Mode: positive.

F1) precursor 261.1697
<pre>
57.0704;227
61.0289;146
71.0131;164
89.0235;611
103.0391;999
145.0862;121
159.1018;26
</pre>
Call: C13H25O5+; most likely C13H24O5 as [M+H]+. No structure assigned. Estimated probability 0.83. Retention time: 4.2 min.
Fragment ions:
  57.0704 = C4H9+
  61.0289 = C2H5O2+
  71.0131 = C3H3O2+
  89.0235 = C3H5O3+
  103.0391 = C4H7O3+
  145.0862 = C7H13O3+

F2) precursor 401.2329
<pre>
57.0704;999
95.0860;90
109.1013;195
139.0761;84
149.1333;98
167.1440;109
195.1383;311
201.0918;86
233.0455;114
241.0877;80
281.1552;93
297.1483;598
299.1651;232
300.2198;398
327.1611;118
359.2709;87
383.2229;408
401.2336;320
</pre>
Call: Ion formula C24H33O5+; adduct and structure open. Estimated probability 0.97. Retention time: 4.3 min.
Fragment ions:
  57.0704 = C4H9+
  95.0860 = C7H11+
  109.1013 = C8H13+
  139.0761 = C8H11O2+
  149.1333 = C11H17+
  167.1440 = C11H19O+
  195.1383 = C12H19O2+
  201.0918 = C13H13O2+
  233.0455 = C12H9O5+
  281.1552 = C19H21O2+
  297.1483 = C19H21O3+
  299.1651 = C19H23O3+
  327.1611 = C20H23O4+ (loss of C4H10O)
  383.2229 = C24H31O4+ (loss of H2O)
  401.2336 = C24H33O5+ precursor

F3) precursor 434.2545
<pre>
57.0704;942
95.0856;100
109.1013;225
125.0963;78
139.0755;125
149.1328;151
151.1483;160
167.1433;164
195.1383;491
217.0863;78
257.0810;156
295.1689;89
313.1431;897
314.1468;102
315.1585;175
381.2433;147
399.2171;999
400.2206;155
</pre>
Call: C24H36NO6+; most likely C24H32O6 as [M+NH4]+. No structure assigned. Estimated probability 0.90. Retention time: 4.2 min.
Fragment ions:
  57.0704 = C4H9+
  95.0856 = C7H11+
  109.1013 = C8H13+
  125.0963 = C8H13O+
  139.0755 = C8H11O2+
  149.1328 = C11H17+
  151.1483 = C11H19+
  167.1433 = C11H19O+
  195.1383 = C12H19O2+
  217.0863 = C13H13O3+
  315.1585 = C19H23O4+
  399.2171 = C24H31O5+ (loss of H2O + NH3)

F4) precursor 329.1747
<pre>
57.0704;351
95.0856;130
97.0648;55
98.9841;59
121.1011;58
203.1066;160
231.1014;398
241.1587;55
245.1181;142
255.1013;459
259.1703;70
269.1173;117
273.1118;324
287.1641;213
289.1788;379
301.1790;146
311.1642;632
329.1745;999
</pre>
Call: Ion formula C20H25O4+; adduct and structure open. Estimated probability 1.00. Retention time: 4.1 min.
Fragment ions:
  57.0704 = C4H9+
  95.0856 = C7H11+
  97.0648 = C6H9O+
  121.1011 = C9H13+
  203.1066 = C13H15O2+
  231.1014 = C14H15O3+ (loss of C6H10O)
  241.1587 = C17H21O+ (loss of C3H4O3)
  245.1181 = C15H17O3+ (loss of C5H8O)
  255.1013 = C16H15O3+ (loss of C4H10O)
  259.1703 = C17H23O2+ (loss of C3H2O2)
  269.1173 = C17H17O3+ (loss of C3H8O)
  273.1118 = C16H17O4+ (loss of C4H8)
  287.1641 = C18H23O3+ (loss of C2H2O)
  301.1790 = C19H25O3+ (loss of CO)
  311.1642 = C20H23O3+ (loss of H2O)
  329.1745 = C20H25O4+ precursor

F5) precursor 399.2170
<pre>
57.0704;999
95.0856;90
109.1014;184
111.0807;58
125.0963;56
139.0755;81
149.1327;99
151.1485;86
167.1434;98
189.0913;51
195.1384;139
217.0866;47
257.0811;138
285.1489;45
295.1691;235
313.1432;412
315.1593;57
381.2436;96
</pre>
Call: Ion formula C24H31O5+; adduct and structure open. Estimated probability 0.96. Retention time: 4.2 min.
Fragment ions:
  57.0704 = C4H9+
  95.0856 = C7H11+
  109.1014 = C8H13+
  111.0807 = C7H11O+
  125.0963 = C8H13O+
  139.0755 = C8H11O2+
  149.1327 = C11H17+
  151.1485 = C11H19+
  167.1434 = C11H19O+
  189.0913 = C12H13O2+
  195.1384 = C12H19O2+
  217.0866 = C13H13O3+
  257.0811 = C15H13O4+
  285.1489 = C18H21O3+
  295.1691 = C20H23O2+
  313.1432 = C19H21O4+ (loss of C5H10O)
  315.1593 = C19H23O4+ (loss of C5H8O)

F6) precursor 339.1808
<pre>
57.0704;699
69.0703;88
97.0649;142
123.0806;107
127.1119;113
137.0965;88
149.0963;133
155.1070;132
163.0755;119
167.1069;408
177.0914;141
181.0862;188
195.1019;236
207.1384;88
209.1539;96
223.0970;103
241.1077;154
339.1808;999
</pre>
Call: Ion formula C18H27O6+; adduct and structure open. Estimated probability 0.91. Retention time: 4.2 min.
Fragment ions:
  57.0704 = C4H9+
  69.0703 = C5H9+
  97.0649 = C6H9O+
  123.0806 = C8H11O+
  127.1119 = C8H15O+
  137.0965 = C9H13O+
  149.0963 = C10H13O+
  155.1070 = C9H15O2+
  163.0755 = C10H11O2+
  167.1069 = C10H15O2+
  177.0914 = C11H13O2+
  181.0862 = C10H13O3+
  195.1019 = C11H15O3+
  207.1384 = C13H19O2+
  209.1539 = C13H21O2+
  223.0970 = C12H15O4+
  241.1077 = C12H17O5+ (loss of C6H10O)
  339.1808 = C18H27O6+ precursor

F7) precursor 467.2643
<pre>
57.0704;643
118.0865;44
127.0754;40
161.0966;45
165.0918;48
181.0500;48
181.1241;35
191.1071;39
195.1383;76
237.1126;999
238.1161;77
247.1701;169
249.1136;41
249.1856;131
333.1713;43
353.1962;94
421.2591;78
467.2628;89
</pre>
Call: Tentative composition C25H39O8+. This ion alone may not settle the call. Estimated probability 0.83. Retention time: 4.0 min.
Fragment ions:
  57.0704 = C4H9+
  161.0966 = C11H13O+
  165.0918 = C10H13O2+
  181.0500 = C9H9O4+
  195.1383 = C12H19O2+
  237.1126 = C13H17O4+
  247.1701 = C16H23O2+
  249.1136 = C14H17O4+
  249.1856 = C16H25O2+
  333.1713 = C19H25O5+
  353.1962 = C19H29O6+
  421.2591 = C24H37O6+ (loss of CH2O2)
  467.2628 = C25H39O8+ precursor

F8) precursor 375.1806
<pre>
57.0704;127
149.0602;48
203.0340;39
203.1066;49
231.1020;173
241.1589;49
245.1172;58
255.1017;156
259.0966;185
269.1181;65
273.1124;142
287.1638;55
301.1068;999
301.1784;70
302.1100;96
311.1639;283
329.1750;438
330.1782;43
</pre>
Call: Ion formula C21H27O6+; adduct and structure open. Estimated probability 0.94. Retention time: 4.1 min.
Fragment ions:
  57.0704 = C4H9+
  149.0602 = C9H9O2+
  203.1066 = C13H15O2+
  231.1020 = C14H15O3+
  241.1589 = C17H21O+
  245.1172 = C15H17O3+
  255.1017 = C16H15O3+
  259.0966 = C15H15O4+
  269.1181 = C17H17O3+
  273.1124 = C16H17O4+
  287.1638 = C18H23O3+ (loss of C3H4O3)
  301.1068 = C17H17O5+ (loss of C4H10O)
  311.1639 = C20H23O3+ (loss of CH2O2 + H2O)
  329.1750 = C20H25O4+ (loss of CH2O2)

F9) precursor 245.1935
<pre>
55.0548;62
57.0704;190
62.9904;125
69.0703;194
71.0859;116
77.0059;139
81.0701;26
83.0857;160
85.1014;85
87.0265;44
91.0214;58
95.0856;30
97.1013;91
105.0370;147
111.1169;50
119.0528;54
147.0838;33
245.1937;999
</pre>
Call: C14H29OS+; most likely C14H28OS as [M+H]+. No structure assigned. Estimated probability 0.80. Retention time: 4.1 min.
Fragment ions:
  55.0548 = C4H7+
  57.0704 = C4H9+
  62.9904 = CH3OS+
  69.0703 = C5H9+
  71.0859 = C5H11+
  77.0059 = C2H5OS+
  81.0701 = C6H9+
  83.0857 = C6H11+
  85.1014 = C6H13+
  87.0265 = C4H7S+
  91.0214 = C3H7OS+
  95.0856 = C7H11+
  97.1013 = C7H13+
  105.0370 = C4H9OS+
  111.1169 = C8H15+
  119.0528 = C5H11OS+
  147.0838 = C7H15OS+ (loss of C7H14)
  245.1937 = C14H29OS+ precursor

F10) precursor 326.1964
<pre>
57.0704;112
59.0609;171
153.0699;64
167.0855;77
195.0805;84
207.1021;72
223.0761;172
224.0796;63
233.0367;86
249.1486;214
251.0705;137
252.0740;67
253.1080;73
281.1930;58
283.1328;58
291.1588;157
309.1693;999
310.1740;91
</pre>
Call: C17H28NO5+; most likely C17H24O5 as [M+NH4]+. No structure assigned. Estimated probability 0.95. Retention time: 4.3 min.
Fragment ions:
  57.0704 = C4H9+
  153.0699 = C12H9+
  167.0855 = C13H11+
  195.0805 = C14H11O+
  207.1021 = C12H15O3+
  249.1486 = C15H21O3+ (loss of C2H7NO2)
  253.1080 = C13H17O5+ (loss of C4H11N)
  291.1588 = C17H23O4+ (loss of H2O + NH3)
  309.1693 = C17H25O5+ (loss of NH3)

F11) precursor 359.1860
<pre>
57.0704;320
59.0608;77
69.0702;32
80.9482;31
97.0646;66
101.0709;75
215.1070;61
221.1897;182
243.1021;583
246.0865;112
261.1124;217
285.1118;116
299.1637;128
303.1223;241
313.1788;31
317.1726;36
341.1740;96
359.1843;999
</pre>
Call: Ion formula C21H27O5+; adduct and structure open. Estimated probability 0.97. Retention time: 4.3 min.
Fragment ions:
  57.0704 = C4H9+
  69.0702 = C5H9+
  97.0646 = C6H9O+
  215.1070 = C14H15O2+
  243.1021 = C15H15O3+
  261.1124 = C15H17O4+ (loss of C6H10O)
  285.1118 = C17H17O4+ (loss of C4H10O)
  299.1637 = C19H23O3+ (loss of C2H4O2)
  303.1223 = C17H19O5+ (loss of C4H8)
  313.1788 = C20H25O3+ (loss of CH2O2)
  341.1740 = C21H25O4+ (loss of H2O)
  359.1843 = C21H27O5+ precursor

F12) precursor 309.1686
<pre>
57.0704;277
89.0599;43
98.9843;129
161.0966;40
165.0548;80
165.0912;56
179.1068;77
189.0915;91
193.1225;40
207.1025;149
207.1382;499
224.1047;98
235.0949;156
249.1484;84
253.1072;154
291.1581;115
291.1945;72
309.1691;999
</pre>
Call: Ion formula C17H25O5+; adduct and structure open. May be an in-source fragment. Estimated probability 0.96. Retention time: 4.3 min.
Fragment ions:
  57.0704 = C4H9+
  161.0966 = C11H13O+
  165.0548 = C9H9O3+
  165.0912 = C10H13O2+
  179.1068 = C11H15O2+
  189.0915 = C12H13O2+
  193.1225 = C12H17O2+
  207.1025 = C12H15O3+
  207.1382 = C13H19O2+
  224.1047 = C12H16O4+•
  249.1484 = C15H21O3+ (loss of C2H4O2)
  253.1072 = C13H17O5+ (loss of C4H8)
  291.1581 = C17H23O4+ (loss of H2O)
  309.1691 = C17H25O5+ precursor

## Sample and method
Source given for the study: environmental samples
Mass spectrometer: Q Exactive
Preparation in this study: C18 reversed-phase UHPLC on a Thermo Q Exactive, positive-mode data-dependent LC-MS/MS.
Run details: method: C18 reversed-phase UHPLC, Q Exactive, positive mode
Title: EMP 500 Metabolomics
Tags: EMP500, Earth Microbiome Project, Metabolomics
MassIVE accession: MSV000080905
